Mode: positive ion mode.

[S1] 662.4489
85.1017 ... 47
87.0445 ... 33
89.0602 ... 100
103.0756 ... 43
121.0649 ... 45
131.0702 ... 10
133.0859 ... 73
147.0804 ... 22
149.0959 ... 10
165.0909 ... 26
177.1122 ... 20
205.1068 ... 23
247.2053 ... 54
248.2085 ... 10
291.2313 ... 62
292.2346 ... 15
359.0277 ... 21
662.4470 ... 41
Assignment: Fragments: 291.2313 C19H31O2+, 247.2053 C17H27O+, 121.0649 C8H9O+, 103.0756 C5H11O2+, 89.0602 C4H9O2+, 85.1017 C6H13+. The ion is C34H64NO11+. RT = 433 s

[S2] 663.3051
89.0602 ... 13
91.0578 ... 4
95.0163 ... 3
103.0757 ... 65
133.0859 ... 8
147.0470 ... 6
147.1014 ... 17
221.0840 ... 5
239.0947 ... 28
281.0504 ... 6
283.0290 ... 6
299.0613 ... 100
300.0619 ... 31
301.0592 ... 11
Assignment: No confident match or formula. RT = 467 s

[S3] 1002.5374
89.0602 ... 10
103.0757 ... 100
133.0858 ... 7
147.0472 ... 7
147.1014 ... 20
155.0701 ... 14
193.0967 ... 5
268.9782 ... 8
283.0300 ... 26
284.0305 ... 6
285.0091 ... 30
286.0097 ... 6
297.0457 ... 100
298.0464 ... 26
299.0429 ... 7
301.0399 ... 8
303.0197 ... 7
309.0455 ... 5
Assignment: Unknown. RT = 432 s

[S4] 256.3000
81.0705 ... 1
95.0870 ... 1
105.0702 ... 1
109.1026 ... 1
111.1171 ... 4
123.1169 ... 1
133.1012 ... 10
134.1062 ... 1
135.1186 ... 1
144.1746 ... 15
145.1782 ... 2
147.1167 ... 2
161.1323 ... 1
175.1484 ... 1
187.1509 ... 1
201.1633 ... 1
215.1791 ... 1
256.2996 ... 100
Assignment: Peaks explained: 144.1746 C9H22N+, 111.1171 C8H15+. The ion is C17H38N+. Class: Organonitrogen compounds. RT = 443 s

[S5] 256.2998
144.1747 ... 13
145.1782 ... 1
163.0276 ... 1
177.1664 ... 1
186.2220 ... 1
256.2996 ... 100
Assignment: Assigned ions: 186.2220 C12H28N+, 144.1747 C9H22N+. The ion is C17H38N+. Class: Organonitrogen compounds. RT = 479 s

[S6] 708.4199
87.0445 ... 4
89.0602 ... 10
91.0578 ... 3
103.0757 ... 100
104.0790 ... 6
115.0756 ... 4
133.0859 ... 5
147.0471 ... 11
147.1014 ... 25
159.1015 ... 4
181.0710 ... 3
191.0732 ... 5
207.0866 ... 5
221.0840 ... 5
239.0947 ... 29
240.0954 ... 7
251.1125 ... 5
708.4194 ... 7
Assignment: Not annotated. RT = 454 s

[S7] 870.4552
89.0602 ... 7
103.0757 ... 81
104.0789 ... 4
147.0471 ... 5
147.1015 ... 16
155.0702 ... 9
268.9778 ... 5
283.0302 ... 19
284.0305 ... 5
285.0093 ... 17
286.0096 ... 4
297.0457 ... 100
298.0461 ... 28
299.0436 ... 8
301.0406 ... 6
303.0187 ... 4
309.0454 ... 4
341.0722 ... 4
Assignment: Not annotated. RT = 434 s

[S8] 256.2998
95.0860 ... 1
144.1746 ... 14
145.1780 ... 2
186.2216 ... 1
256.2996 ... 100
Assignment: Assigned ions: 186.2216 C12H28N+, 144.1746 C9H22N+. The ion is C17H38N+. Class: Organonitrogen compounds. RT = 473 s

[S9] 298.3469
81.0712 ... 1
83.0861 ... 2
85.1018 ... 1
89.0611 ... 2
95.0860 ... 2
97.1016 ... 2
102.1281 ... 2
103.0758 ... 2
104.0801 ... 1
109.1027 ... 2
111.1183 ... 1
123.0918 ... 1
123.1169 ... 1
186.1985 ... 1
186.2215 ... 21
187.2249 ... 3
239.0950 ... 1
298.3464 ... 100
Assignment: Main product ions: 186.2215 C12H28N+, 102.1281 C6H16N+, 97.1016 C7H13+, 83.0861 C6H11+. The ion is C20H44N+. Class: Organonitrogen compounds. RT = 469 s

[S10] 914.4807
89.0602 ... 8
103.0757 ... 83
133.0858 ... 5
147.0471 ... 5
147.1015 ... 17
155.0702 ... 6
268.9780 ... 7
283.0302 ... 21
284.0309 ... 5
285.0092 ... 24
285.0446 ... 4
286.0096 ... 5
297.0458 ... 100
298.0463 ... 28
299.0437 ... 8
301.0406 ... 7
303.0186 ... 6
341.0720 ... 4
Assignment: No annotation. RT = 439 s

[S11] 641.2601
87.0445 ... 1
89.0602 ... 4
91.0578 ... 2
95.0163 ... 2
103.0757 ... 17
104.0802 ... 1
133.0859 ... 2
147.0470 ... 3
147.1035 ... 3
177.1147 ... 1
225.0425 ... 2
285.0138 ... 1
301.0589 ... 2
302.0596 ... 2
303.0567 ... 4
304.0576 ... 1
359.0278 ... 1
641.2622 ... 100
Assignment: Unassigned. RT = 470 s

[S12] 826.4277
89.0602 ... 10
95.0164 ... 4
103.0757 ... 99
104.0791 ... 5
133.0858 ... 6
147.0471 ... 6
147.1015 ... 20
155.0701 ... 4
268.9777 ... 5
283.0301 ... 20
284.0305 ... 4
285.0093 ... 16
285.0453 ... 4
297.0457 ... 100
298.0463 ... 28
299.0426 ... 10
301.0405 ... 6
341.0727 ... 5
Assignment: No annotation. RT = 449 s

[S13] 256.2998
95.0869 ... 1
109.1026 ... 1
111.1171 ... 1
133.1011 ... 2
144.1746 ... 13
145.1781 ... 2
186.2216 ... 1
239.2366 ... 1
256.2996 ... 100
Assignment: Peaks explained: 186.2216 C12H28N+, 144.1746 C9H22N+, 111.1171 C8H15+. The ion is C17H38N+. Class: Organonitrogen compounds. RT = 431 s

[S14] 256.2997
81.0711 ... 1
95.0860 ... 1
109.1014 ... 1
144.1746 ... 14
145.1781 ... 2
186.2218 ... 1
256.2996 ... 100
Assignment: Fragment formulas: 186.2218 C12H28N+, 144.1746 C9H22N+. The ion is C17H38N+. Class: Organonitrogen compounds. RT = 468 s

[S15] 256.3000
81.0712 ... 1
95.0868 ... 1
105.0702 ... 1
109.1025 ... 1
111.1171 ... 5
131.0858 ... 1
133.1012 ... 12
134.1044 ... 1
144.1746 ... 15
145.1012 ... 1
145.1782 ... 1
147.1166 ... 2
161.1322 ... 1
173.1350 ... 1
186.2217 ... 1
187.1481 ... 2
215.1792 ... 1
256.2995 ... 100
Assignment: The ion is C17H38N+. Class: Organonitrogen compounds. RT = 438 s

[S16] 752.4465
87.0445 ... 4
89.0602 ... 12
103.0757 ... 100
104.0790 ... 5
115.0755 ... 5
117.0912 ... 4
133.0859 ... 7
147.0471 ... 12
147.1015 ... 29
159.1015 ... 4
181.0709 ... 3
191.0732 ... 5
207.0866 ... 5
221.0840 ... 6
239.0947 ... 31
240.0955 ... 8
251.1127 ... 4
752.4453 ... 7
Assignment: Unknown. RT = 452 s

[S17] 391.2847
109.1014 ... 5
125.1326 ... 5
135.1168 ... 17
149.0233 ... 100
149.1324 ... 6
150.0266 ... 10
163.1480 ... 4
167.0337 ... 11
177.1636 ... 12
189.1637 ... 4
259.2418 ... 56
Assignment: Fragments: 259.2418 C19H31+, 177.1636 C13H21+, 167.0337 C8H7O4+, 149.1324 C11H17+, 149.0233 C8H5O3+, 135.1168 C10H15+. Likely formula C24H38O4 ([M+H]+, ion C24H39O4+). Class: Prenol lipids. RT = 476 s.
Possible structures for C24H38O4 [M+H]+ (probability): CCOC(=O)COC(=O)C1(C)CCCC2(C)C3CCC(=C(C)C)CC3CCC12 (in silico) (0.06); COC(=O)CCC(=O)OC1CCC2(C)C(CCC3C4CCCC4(C)CCC32)C1 (0.04); COC(=O)C1(C)CCCC2(C)C3CCC4CC3(CCC12)CC4(C)COC(C)=O (0.03); other (0.87)

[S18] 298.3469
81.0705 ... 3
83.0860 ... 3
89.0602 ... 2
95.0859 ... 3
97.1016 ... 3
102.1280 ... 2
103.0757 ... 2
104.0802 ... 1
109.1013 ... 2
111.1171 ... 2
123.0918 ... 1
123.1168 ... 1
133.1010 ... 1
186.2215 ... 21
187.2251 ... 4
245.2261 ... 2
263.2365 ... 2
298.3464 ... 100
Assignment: Peaks explained: 186.2215 C12H28N+, 97.1016 C7H13+, 83.0860 C6H11+. The ion is C20H44N+. Class: Organonitrogen compounds. RT = 444 s

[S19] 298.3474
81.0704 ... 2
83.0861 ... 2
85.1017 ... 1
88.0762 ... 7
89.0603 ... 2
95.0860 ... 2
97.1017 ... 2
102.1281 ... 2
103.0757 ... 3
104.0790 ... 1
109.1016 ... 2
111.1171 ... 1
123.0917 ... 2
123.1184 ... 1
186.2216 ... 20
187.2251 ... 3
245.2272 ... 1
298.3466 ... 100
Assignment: Peaks explained: 186.2216 C12H28N+, 111.1171 C8H15+, 102.1281 C6H16N+, 97.1017 C7H13+, 85.1017 C6H13+, 83.0861 C6H11+. The ion is C20H44N+. Class: Organonitrogen compounds. RT = 452 s

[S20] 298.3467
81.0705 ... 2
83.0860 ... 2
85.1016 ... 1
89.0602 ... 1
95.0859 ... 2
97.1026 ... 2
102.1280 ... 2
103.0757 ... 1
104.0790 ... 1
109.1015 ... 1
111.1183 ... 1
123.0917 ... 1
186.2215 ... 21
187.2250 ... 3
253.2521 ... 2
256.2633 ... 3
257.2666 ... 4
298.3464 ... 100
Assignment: Fragment formulas: 186.2215 C12H28N+, 102.1280 C6H16N+, 97.1026 C7H13+, 85.1016 C6H13+, 83.0860 C6H11+. The ion is C20H44N+. Class: Organonitrogen compounds. RT = 458 s

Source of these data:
Species: Homo sapiens
Instrument: Q Exactive
Preparation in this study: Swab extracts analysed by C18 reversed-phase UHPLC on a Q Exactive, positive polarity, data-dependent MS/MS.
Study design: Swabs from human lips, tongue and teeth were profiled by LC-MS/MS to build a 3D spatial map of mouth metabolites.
Method: C18 RP-UHPLC, Q Exactive, positive mode
Material: mouth swab
Study: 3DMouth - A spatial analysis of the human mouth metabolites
